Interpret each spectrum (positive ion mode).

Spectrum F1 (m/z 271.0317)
M (4-15%): 92.050 [C6H6N+ (piece *c1ccc(N)cc1)] / 116.027 [C3H6N3S+] / 157.014 | S (15-50%): 108.044 [C6H6NO+] / 271.032 [C9H11N4O2S2+ (precursor)] | Vs (50-100%): 156.011 [C6H6NO2S+ (piece *S(=O)(=O)c1ccc(N)cc1)]
Putatively sulfamethizole (C9H10N4O2S2, [M+H]+): c1cc(S(=O)(=O)Nc2nnc(C)s2)ccc1N No standard was run, so an isomer is possible. Compound class: Benzene and substituted derivatives. Retention 134 s.

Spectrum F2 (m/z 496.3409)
W (0-4%): 86.096 [C5H12N+] / 105.112 / 125.000 [C2H6O4P+] | M (4-15%): 185.077 / 478.329 [C24H49NO6P+ (H2O lost)] | S (15-50%): 104.108 [C5H14NO+] | Vs (50-100%): 184.074 [C5H15NO4P+] / 496.341 [C24H51NO7P+ (precursor)]
Fragments are those of a lysophosphatidylcholine. Mass fits LPC 16:0, C24H50NO7P, as [M+H]+. Retention 368 s.

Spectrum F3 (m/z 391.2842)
M (4-15%): 95.083 / 119.087 / 151.148 [C11H19+] / 157.109 / 160.129 / 176.039 / 189.157 / 200.135 / 207.141 / 227.144 / 241.158 / 248.920 / 278.961 / 319.239 / 323.979 / 338.262 / 351.239 / 356.073 / 361.979 / 368.011 / 374.223 / 374.279 / 374.310 / 389.265 | S (15-50%): 337.258 / 356.275 / 373.277 [C24H37O3+ (H2O lost)] | Vs (50-100%): 355.265 [C24H35O2+ (2 H2O lost)]
Composition C24H39O4+; not identified further. Class: Steroids and steroid derivatives. Retention 293 s.

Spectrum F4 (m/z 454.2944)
M (4-15%): 120.971 / 133.102 [C10H13+] / 181.067 / 191.092 / 231.136 [C15H19O2+] / 242.277 / 283.288 / 285.252 / 297.132 / 315.288 [C19H39O3+] / 346.025 / 360.767 / 373.753 / 387.078 / 395.249 / 403.049 / 431.520 / 433.037 / 437.276 / 440.308 / 443.286 / 452.221 / 452.313 / 452.433 | S (15-50%): 155.013 / 314.275 | Vs (50-100%): 313.276 [C19H37O3+] / 454.290 [C21H45NO7P+ (precursor)]
LPE 16:0, C21H44NO7P, [M+H]+; lysophosphatidylethanolamine by its class-specific fragments. Branching and the place of the chain on the backbone are not determined. Retention 355 s.

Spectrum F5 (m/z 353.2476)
M (4-15%): 83.086 [C6H11+] / 143.086 [C11H11+] / 145.094 / 157.097 / 169.098 / 185.088 / 185.133 [C14H17+] / 194.109 / 245.132 / 253.160 [C18H21O+] / 272.171 / 283.159 / 286.192 / 291.213 / 311.199 [C21H27O2+ (C3H6 lost)] / 317.223 / 336.232 | S (15-50%): 170.107 / 183.117 [C14H15+] / 209.133 [C16H17+] / 225.162 / 235.148 [C18H19+] / 245.155 [C16H21O2+] / 271.168 [C18H23O2+ (C6H10 lost)] / 285.183 [C19H25O2+ (C5H8 lost)] / 297.186 [C20H25O2+ (C4H8 lost)] / 335.235 [C24H31O+ (H2O lost)] | Vs (50-100%): 353.248 [C24H33O2+ (precursor)]
Best ion formula, uncertain: C24H33O2+. Possibly formed in the source. Retention 254 s.

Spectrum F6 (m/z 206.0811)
W (0-4%): 95.051 / 115.047 / 117.061 / 142.021 / 144.081 [C10H10N+ (CH2O3 lost)] / 156.060 / 162.997 / 163.115 / 169.993 / 187.930 / 188.042 / 189.088 / 191.126 / 197.015 | M (4-15%): 118.063 / 131.067 / 132.080 [C9H10N+ (C2H2O3 lost)] / 143.071 / 161.079 | S (15-50%): 130.065 [C9H8N+ (C2H4O3 lost)] / 146.060 [C9H8NO+ (C2H4O2 lost)] / 160.077 [C10H10NO+ (CH2O2 lost)] / 170.061 [C11H8NO+ (2 H2O lost)] / 188.071 [C11H10NO2+ (H2O lost)] | Vs (50-100%): 206.081 [C11H12NO3+ (precursor)]
[M+H]+ of C11H11NO3. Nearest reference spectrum Indolelactic acid, O=C(O)C(O)Cc1c[nH]c2ccccc12; the fit is partial, so an isomer is as likely. Class: Organoheterocyclic compounds > Indoles and derivatives. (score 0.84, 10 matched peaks). Retention 154 s.

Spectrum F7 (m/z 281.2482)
M (4-15%): 79.057 / 85.100 / 93.068 / 108.085 / 121.104 / 123.080 [C8H11O+] / 139.115 / 151.147 / 161.102 / 169.156 / 181.168 / 235.243 [C17H31+ (CH2O2 lost)] / 253.256 | S (15-50%): 81.069 [C6H9+] / 83.088 / 86.109 / 95.085 [C7H11+] / 97.102 [C7H13+] / 107.086 [C8H11+] / 119.088 / 123.119 / 137.093 / 245.231 / 263.241 / 264.242 / 281.246 [C18H33O2+ (precursor)] | Vs (50-100%): 109.101 [C8H13+] / 141.128 [C9H17O+]
Composition C18H33O2+; not identified further. Retention 391 s.

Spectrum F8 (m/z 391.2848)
M (4-15%): 131.078 / 145.104 / 149.988 / 167.985 / 173.130 / 191.117 / 193.126 / 204.939 / 207.142 / 213.160 / 214.167 / 215.176 / 221.137 / 234.928 / 247.171 [C16H23O2+] / 284.158 / 287.061 / 291.078 / 319.136 / 327.130 / 330.671 / 337.229 / 371.239 | S (15-50%): 355.224 / 356.261 / 373.272 [C24H37O3+ (H2O lost)] / 374.278 | Vs (50-100%): 355.265 [C24H35O2+ (2 H2O lost)]
Composition C24H39O4+; not identified further. Class: Steroids and steroid derivatives. Retention 272 s.

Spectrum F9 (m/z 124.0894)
W (0-4%): 83.060 [C4H7N2+ (C2H3N lost)] / 97.078 / 115.964 | Vs (50-100%): 124.087 [C6H10N3+ (precursor)]
Composition C6H10N3+; not identified further. Retention 538 s.

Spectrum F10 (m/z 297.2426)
M (4-15%): 81.069 [C6H9+] / 85.096 / 93.069 [C7H9+] / 117.067 / 121.099 / 125.094 / 133.105 / 137.119 / 137.135 / 149.101 / 150.957 / 167.143 [C11H19O+] / 173.132 / 180.955 / 188.137 / 196.041 / 203.120 / 216.963 / 243.215 / 251.240 / 261.218 / 269.007 / 279.181 / 281.245 | S (15-50%): 95.086 [C7H11+] / 139.111 [C9H15O+] / 280.237 | Vs (50-100%): 279.231 [C18H31O2+ (H2O lost)]
Composition C18H33O3+; not identified further. Retention 369 s.

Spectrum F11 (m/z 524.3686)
M (4-15%): 86.094 / 88.038 [C3H6NO2+] / 89.059 / 104.108 [C5H14NO+] / 125.002 / 128.104 / 172.954 / 186.074 / 190.956 / 205.138 / 214.048 [C5H13NO6P+] / 286.905 / 318.136 / 318.960 / 324.066 / 339.279 / 341.213 / 342.308 / 369.236 / 373.108 / 410.197 / 419.244 / 467.248 / 490.860 / 508.309 / 509.405 | S (15-50%): 341.302 | Vs (50-100%): 184.074 [C5H15NO4P+]
Level 3: LPC 18:0 | C26H54NO7P | [M+H]+. Retention 409 s.

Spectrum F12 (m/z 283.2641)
S (15-50%): 81.069 [C6H9+] / 83.086 [C6H11+] / 85.100 [C6H13+] / 95.085 [C7H11+] / 97.102 [C7H13+] / 107.085 [C8H11+] / 109.102 [C8H13+] / 111.081 [C7H11O+] / 111.116 [C8H15+] / 115.073 / 121.098 / 125.096 [C8H13O+] / 135.118 / 139.114 / 143.105 / 149.133 [C11H17+] / 153.129 / 163.146 / 167.143 [C11H19O+] / 171.138 [C10H19O2+] / 177.164 / 181.159 [C12H21O+] / 195.174 [C13H23O+ (C5H12O lost)] / 248.248 / 266.258 / 283.264 [C18H35O2+ (precursor)] | Vs (50-100%): 247.240 [C18H31+ (2 H2O lost)] / 265.252 [C18H33O+ (H2O lost)]
Composition C18H35O2+; not identified further. Retention 379 s.

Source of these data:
Organism or sample type: Homo sapiens
Instrument: impact
Clinical group: healthy
Method: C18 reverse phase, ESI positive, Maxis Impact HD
Time: day 6
Material: feces
Extract: ethanol-water (9:1)
Project: Malawi Legume Study
Keywords: Stool, metabolomics
Repository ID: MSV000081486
